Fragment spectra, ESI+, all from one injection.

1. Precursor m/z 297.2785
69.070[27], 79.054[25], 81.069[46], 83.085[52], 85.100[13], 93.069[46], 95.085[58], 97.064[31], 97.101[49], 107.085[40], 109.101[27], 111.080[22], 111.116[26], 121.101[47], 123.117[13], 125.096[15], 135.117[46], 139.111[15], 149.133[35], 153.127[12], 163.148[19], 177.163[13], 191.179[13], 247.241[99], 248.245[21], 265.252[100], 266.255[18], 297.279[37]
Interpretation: The ion is C19H37O2+. It comes off at 19.2 min.
Fragment ions: 69.070 = C5H9+; 79.054 = C6H7+; 81.069 = C6H9+; 83.085 = C6H11+; 85.100 = C6H13+; 93.069 = C7H9+; 95.085 = C7H11+; 97.064 = C6H9O+; 97.101 = C7H13+; 107.085 = C8H11+; 109.101 = C8H13+; 111.080 = C7H11O+; 111.116 = C8H15+; 121.101 = C9H13+; 123.117 = C9H15+; 125.096 = C8H13O+; 135.117 = C10H15+; 139.111 = C9H15O+; 149.133 = C11H17+; 153.127 = C10H17O+; 163.148 = C12H19+; 247.241 = C18H31+; 265.252 = C18H33O+; 297.279 = C19H37O2+ (precursor)

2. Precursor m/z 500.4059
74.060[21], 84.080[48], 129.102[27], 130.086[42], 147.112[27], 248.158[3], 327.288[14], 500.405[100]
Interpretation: Likely formula C27H53N3O5 ([M+H]+, ion C27H54N3O5+). It comes off at 12.9 min.
Candidates for C27H53N3O5 [M+H]+, with the chance of each: CCCCCCCCCCCCCCCCC(=O)NC(C(=O)NC(CCCCN)C(=O)O)C(C)O (in silico) 0.11; CCCCCCCCCCCCCCCCC(=O)NC(CCCCN)C(=O)NC(C(=O)O)C(C)O (in silico) 0.03; not listed 0.86
Fragment ions: 74.060 = C3H8NO+; 84.080 = C5H10N+; 129.102 = C6H13N2O+; 130.086 = C6H12NO2+; 147.112 = C6H15N2O2+; 327.288 = C20H39O3+; 500.405 = C27H54N3O5+ (precursor)

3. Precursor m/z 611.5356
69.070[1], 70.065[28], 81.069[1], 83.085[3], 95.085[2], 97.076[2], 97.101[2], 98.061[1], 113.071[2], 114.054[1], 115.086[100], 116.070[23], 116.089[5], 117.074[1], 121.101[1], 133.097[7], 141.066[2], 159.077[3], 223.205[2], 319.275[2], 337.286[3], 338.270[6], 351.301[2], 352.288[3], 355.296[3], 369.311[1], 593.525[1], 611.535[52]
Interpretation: Likely formula C36H70N2O5 ([M+H]+, ion C36H71N2O5+). It comes off at 22.9 min.
Candidates for C36H70N2O5 [M+H]+, with the chance of each: CCCCCCCCCCCCCCCC(=O)OC(CCCCCCC)CCCCCCC(=O)NC(CCCN)C(=O)O 0.09; CCCCCCCCCCCCCCCC(=O)OC(CCCCCCCCCCCC)CC(=O)NC(CCCN)C(=O)O (in silico) 0.06; not listed 0.85
Fragment ions: 70.065 = C4H8N+; 115.086 = C5H11N2O+; 116.070 = C5H10NO2+; 133.097 = C5H13N2O2+; 338.270 = C20H36NO3+; 611.535 = C36H71N2O5+ (precursor)

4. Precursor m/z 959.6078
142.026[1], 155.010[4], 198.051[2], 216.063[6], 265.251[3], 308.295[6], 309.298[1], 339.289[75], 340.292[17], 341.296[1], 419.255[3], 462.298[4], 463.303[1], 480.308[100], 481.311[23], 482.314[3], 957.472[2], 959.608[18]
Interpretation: The ion is C46H93N2O14P2+. Class: Glycerophospholipids. It comes off at 13.0 min.
Fragment ions: 216.063 = C5H15NO6P+; 308.295 = C20H38NO+; 339.289 = C21H39O3+; 959.608 = C46H93N2O14P2+ (precursor)

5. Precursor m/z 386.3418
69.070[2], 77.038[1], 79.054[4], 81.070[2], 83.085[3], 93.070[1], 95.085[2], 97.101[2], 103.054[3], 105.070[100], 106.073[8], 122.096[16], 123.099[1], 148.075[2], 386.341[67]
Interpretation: The ion is C26H44NO+. It comes off at 18.2 min.
Fragment ions: 105.070 = C8H9+; 122.096 = C8H12N+; 386.341 = C26H44NO+ (precursor)

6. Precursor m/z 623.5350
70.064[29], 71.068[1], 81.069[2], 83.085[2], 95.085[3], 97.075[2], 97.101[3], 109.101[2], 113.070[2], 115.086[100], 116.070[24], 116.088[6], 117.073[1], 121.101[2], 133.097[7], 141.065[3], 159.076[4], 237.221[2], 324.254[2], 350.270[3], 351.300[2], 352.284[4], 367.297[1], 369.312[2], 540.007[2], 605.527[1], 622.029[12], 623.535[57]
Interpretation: Likely formula C37H70N2O5 ([M+H]+, ion C37H71N2O5+). Class: Carboxylic acids and derivatives. It comes off at 21.9 min.
Candidates for C37H70N2O5 [M+H]+, with the chance of each: CCCCCCC=CCCCCCCCC(=O)OC(CCCCCCCCCCCCC)CC(=O)NC(CCCN)C(=O)O (in silico) 0.12; CCCCCCC=CCCCCCCCC(=O)OC(CCCCCCCC)CCCCCCC(=O)NC(CCCN)C(=O)O 0.10; CCCCCCC=CCCCCCCCC(=O)OC(CCCCCCC)CCCCCCCC(=O)NC(CCCN)C(=O)O (in silico) 0.03; not listed 0.75
Fragment ions: 70.064 = C4H8N+; 115.086 = C5H11N2O+; 116.070 = C5H10NO2+; 133.097 = C5H13N2O2+; 623.535 = C37H71N2O5+ (precursor)

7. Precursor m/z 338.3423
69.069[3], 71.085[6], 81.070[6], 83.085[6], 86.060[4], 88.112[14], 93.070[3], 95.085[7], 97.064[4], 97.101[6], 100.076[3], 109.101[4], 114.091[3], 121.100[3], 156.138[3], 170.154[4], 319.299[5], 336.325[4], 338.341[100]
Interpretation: Likely formula C22H43NO ([M+H]+, ion C22H44NO+). It comes off at 17.8 min.
Candidates for C22H43NO [M+H]+, with the chance of each: CCCCC=CCCCCCCCCCCC(=O)NCCCCC (in silico) 0.17; not listed 0.83
Fragment ions: 69.069 = C5H9+; 71.085 = C5H11+; 81.070 = C6H9+; 83.085 = C6H11+; 86.060 = C4H8NO+; 88.112 = C5H14N+; 93.070 = C7H9+; 95.085 = C7H11+; 97.064 = C6H9O+; 97.101 = C7H13+; 100.076 = C5H10NO+; 109.101 = C8H13+; 114.091 = C6H12NO+; 121.100 = C9H13+; 156.138 = C9H18NO+; 170.154 = C10H20NO+; 338.341 = C22H44NO+ (precursor)

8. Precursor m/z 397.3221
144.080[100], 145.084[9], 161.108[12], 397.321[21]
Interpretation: Likely formula C26H40N2O ([M+H]+, ion C26H41N2O+). It comes off at 16.4 min.
Fragment ions: 144.080 = C10H10N+; 161.108 = C10H13N2+; 397.321 = C26H41N2O+ (precursor)

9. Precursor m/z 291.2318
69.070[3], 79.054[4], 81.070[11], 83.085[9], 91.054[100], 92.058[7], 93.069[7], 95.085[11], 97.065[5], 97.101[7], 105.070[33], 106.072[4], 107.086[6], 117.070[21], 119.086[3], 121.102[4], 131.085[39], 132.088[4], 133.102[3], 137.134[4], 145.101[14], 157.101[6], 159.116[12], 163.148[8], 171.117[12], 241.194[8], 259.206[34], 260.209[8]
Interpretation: Likely formula C19H30O2 ([M+H]+, ion C19H31O2+). It comes off at 17.1 min.
Candidates for C19H30O2 [M+H]+, with the chance of each: Methyl 12-phenyldodecanoate, COC(=O)CCCCCCCCCCCc1ccccc1 0.48; methyl 7-(4-pentylphenyl)heptanoate, CCCCCc1ccc(CCCCCCC(=O)OC)cc1 0.03; not listed 0.49
Fragment ions: 79.054 = C6H7+; 81.070 = C6H9+; 83.085 = C6H11+; 91.054 = C7H7+; 93.069 = C7H9+; 95.085 = C7H11+; 97.065 = C6H9O+; 97.101 = C7H13+; 105.070 = C8H9+; 107.086 = C8H11+; 117.070 = C9H9+; 131.085 = C10H11+; 145.101 = C11H13+; 157.101 = C12H13+; 159.116 = C12H15+; 163.148 = C12H19+; 241.194 = C18H25+; 259.206 = C18H27O+

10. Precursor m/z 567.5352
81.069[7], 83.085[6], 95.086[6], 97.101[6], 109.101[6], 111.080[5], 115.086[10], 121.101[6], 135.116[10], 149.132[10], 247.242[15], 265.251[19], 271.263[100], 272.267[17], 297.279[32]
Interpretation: The ion is C36H71O4+. It comes off at 19.2 min.
Fragment ions: 81.069 = C6H9+; 83.085 = C6H11+; 95.086 = C7H11+; 97.101 = C7H13+; 109.101 = C8H13+; 111.080 = C7H11O+; 121.101 = C9H13+; 135.116 = C10H15+; 149.132 = C11H17+; 247.242 = C18H31+; 265.251 = C18H33O+; 271.263 = C17H35O2+; 297.279 = C19H37O2+

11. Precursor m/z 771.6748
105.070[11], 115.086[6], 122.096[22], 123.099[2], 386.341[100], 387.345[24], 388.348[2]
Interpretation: The ion is C52H87N2O2+. It comes off at 18.3 min.
Fragment ions: 105.070 = C8H9+; 115.086 = C5H11N2O+; 122.096 = C8H12N+; 386.341 = C26H44NO+

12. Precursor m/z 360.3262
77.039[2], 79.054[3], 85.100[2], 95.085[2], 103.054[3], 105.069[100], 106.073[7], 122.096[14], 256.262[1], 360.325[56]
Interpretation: Putatively C16 0 N-Acyl 2-phenylethylamine (C24H41NO, [M+H]+): CCCCCCCCCCCCCCCC(=O)NCCc1ccccc1 Chain isomers are possible. It comes off at 18.0 min.
Fragment ions: 95.085 = C7H11+; 103.054 = C8H7+; 105.069 = C8H9+; 122.096 = C8H12N+; 256.262 = C16H34NO+; 360.325 = C24H42NO+ (precursor)

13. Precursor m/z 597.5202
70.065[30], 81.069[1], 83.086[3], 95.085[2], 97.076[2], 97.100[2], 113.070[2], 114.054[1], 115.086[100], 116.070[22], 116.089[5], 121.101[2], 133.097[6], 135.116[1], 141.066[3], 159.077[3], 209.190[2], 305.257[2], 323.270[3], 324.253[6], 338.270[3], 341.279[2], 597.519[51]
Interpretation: Likely formula C35H68N2O5 ([M+H]+, ion C35H69N2O5+). It comes off at 21.8 min.
Candidates for C35H68N2O5 [M+H]+, with the chance of each: CCCCCCCCCCCCCCCC(=O)OC(CCCCCCCCCCC)CC(=O)NC(CCCN)C(=O)O (in silico) 0.17; CCCCCCCCCCCCCCCC(=O)OC(CCCCCC)CCCCCCC(=O)NC(CCCN)C(=O)O 0.13; not listed 0.70
Fragment ions: 70.065 = C4H8N+; 115.086 = C5H11N2O+; 116.070 = C5H10NO2+; 133.097 = C5H13N2O2+; 324.253 = C19H34NO3+; 597.519 = C35H69N2O5+ (precursor)

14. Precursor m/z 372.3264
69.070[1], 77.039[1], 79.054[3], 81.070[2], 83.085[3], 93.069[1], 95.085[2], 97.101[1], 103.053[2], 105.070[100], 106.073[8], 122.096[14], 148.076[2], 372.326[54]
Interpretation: Likely formula C25H41NO ([M+H]+, ion C25H42NO+). It comes off at 17.6 min.
Fragment ions: 105.070 = C8H9+; 122.096 = C8H12N+; 372.326 = C25H42NO+ (precursor)

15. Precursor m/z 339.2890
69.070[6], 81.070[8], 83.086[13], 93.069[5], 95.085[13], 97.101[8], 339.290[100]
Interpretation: The ion is C21H39O3+. Possibly formed in the source. It comes off at 12.7 min.
Fragment ions: 69.070 = C5H9+; 81.070 = C6H9+; 83.086 = C6H11+; 93.069 = C7H9+; 95.085 = C7H11+; 97.101 = C7H13+; 339.290 = C21H39O3+ (precursor)

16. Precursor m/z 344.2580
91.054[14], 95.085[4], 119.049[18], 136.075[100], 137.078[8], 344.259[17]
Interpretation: The ion is C22H34NO2+. It comes off at 14.4 min.
Fragment ions: 91.054 = C7H7+; 95.085 = C7H11+; 119.049 = C8H7O+; 136.075 = C8H10NO+; 344.259 = C22H34NO2+ (precursor)

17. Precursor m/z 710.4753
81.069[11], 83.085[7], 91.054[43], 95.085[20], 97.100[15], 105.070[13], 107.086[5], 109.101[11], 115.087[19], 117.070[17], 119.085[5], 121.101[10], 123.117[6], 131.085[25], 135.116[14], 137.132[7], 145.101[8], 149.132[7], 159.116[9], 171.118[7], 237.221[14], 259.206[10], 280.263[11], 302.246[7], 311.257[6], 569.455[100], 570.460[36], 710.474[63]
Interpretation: PE 34:5, C39H68NO8P, [M+H]+; phosphatidylethanolamine by its class-specific fragments. Sum composition; the individual chains are not resolved. It comes off at 19.3 min.
Fragment ions: 81.069 = C6H9+; 83.085 = C6H11+; 91.054 = C7H7+; 95.085 = C7H11+; 97.100 = C7H13+; 105.070 = C8H9+; 107.086 = C8H11+; 109.101 = C8H13+; 117.070 = C9H9+; 119.085 = C9H11+; 121.101 = C9H13+; 123.117 = C9H15+; 131.085 = C10H11+; 135.116 = C10H15+; 137.132 = C10H17+; 145.101 = C11H13+; 149.132 = C11H17+; 159.116 = C12H15+; 237.221 = C16H29O+; 259.206 = C18H27O+; 280.263 = C18H34NO+; 302.246 = C20H32NO+; 311.257 = C19H35O3+; 569.455 = C37H61O4+; 710.474 = C39H69NO8P+ (precursor)

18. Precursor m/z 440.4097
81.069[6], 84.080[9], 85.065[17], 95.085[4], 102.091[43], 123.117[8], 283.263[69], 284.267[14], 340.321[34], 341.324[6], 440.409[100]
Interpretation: Likely formula C27H53NO3 ([M+H]+, ion C27H54NO3+). It comes off at 14.8 min.
Candidates for C27H53NO3 [M+H]+, with the chance of each: CCCCCCCCCCCCCCCC(=O)OCCN1C(C)(C)CC(O)CC1(C)C (in silico) 0.20; not listed 0.80
Fragment ions: 81.069 = C6H9+; 84.080 = C5H10N+; 85.065 = C5H9O+; 95.085 = C7H11+; 102.091 = C5H12NO+; 123.117 = C9H15+; 283.263 = C18H35O2+; 340.321 = C21H42NO2+; 440.409 = C27H54NO3+ (precursor)

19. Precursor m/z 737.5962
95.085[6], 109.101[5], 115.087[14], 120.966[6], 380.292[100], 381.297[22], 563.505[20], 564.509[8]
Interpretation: The ion is C48H78N2NaO2+. Another ion of the same compound would help confirm this. It comes off at 17.0 min.
Fragment ions: 95.085 = C7H11+; 109.101 = C8H13+; 115.087 = C5H11N2O+

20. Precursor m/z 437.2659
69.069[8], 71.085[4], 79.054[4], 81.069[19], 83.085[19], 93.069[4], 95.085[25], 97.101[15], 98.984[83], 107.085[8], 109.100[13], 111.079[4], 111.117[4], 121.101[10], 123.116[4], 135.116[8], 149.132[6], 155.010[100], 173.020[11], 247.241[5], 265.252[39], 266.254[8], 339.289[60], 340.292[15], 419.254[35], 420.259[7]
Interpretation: LPA 18:1, C21H41O7P, [M+H]+ (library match). It comes off at 13.6 min.
Fragment ions: 81.069 = C6H9+; 83.085 = C6H11+; 93.069 = C7H9+; 95.085 = C7H11+; 97.101 = C7H13+; 98.984 = H4O4P+; 107.085 = C8H11+; 109.100 = C8H13+; 111.079 = C7H11O+; 111.117 = C8H15+; 121.101 = C9H13+; 123.116 = C9H15+; 135.116 = C10H15+; 149.132 = C11H17+; 155.010 = C3H8O5P+; 173.020 = C3H10O6P+; 247.241 = C18H31+; 265.252 = C18H33O+; 339.289 = C21H39O3+

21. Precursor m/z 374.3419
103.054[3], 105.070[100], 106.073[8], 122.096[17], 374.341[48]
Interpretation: Likely formula C25H43NO ([M+H]+, ion C25H44NO+). Class: Fatty Acyls. It comes off at 18.7 min.
Fragment ions: 105.070 = C8H9+; 122.096 = C8H12N+; 374.341 = C25H44NO+ (precursor)

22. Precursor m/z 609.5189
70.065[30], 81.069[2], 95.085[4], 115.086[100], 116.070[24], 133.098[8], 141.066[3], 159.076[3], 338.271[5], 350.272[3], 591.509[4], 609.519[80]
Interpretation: Likely formula C36H68N2O5 ([M+H]+, ion C36H69N2O5+). It comes off at 20.9 min.
Candidates for C36H68N2O5 [M+H]+, with the chance of each: CCCCCCC=CCCCCCCCC(=O)OC(CCCCCCC)CCCCCCC(=O)NC(CCCN)C(=O)O 0.15; CCCCCC=CCCCCCCCC(=O)OC(CCCCCCCC)CCCCCCC(=O)NC(CCCN)C(=O)O 0.04; CCCCCCC=CCCCCCCCC(=O)OC(CCCCCCCCCCCC)CC(=O)NC(CCCN)C(=O)O (in silico) 0.04; CCCCCCC=CCCCCCCCC(=O)OC(CCCCCCCC)CCCCCC(=O)NC(CCCN)C(=O)O (in silico) 0.03; not listed 0.74
Fragment ions: 70.065 = C4H8N+; 95.085 = C7H11+; 115.086 = C5H11N2O+; 116.070 = C5H10NO2+; 609.519 = C36H69N2O5+ (precursor)

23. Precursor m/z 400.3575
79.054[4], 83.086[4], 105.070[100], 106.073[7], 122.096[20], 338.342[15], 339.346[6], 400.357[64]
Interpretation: Likely formula C27H45NO ([M+H]+, ion C27H46NO+). It comes off at 18.9 min.
Fragment ions: 79.054 = C6H7+; 83.086 = C6H11+; 105.070 = C8H9+; 122.096 = C8H12N+; 400.357 = C27H46NO+ (precursor)

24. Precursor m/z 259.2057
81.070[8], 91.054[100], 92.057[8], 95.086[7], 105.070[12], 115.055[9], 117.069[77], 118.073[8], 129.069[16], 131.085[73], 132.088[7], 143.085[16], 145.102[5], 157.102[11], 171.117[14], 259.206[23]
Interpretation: The ion is C18H27O+. It comes off at 17.1 min.
Fragment ions: 81.070 = C6H9+; 91.054 = C7H7+; 95.086 = C7H11+; 105.070 = C8H9+; 117.069 = C9H9+; 129.069 = C10H9+; 131.085 = C10H11+; 143.085 = C11H11+; 145.102 = C11H13+; 171.117 = C13H15+; 259.206 = C18H27O+ (precursor)

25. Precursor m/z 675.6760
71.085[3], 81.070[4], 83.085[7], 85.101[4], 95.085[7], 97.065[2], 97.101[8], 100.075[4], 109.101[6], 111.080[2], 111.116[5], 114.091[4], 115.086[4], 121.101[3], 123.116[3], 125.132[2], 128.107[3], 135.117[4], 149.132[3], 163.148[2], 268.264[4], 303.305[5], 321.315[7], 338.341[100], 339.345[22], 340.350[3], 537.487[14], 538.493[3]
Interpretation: The ion is C44H87N2O2+. It comes off at 19.1 min.
Fragment ions: 81.070 = C6H9+; 83.085 = C6H11+; 85.101 = C6H13+; 95.085 = C7H11+; 97.101 = C7H13+; 109.101 = C8H13+; 111.116 = C8H15+; 115.086 = C5H11N2O+; 135.117 = C10H15+; 303.305 = C22H39+; 321.315 = C22H41O+; 338.341 = C22H44NO+

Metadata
Organism or sample type: Vibrio coralliilyticus
Acquired on: impact II
Material: bacterial culture from coral isolate
Extract: fresh (wet) material
Tags: microbeMAAST, Burkholderia, Virbrio
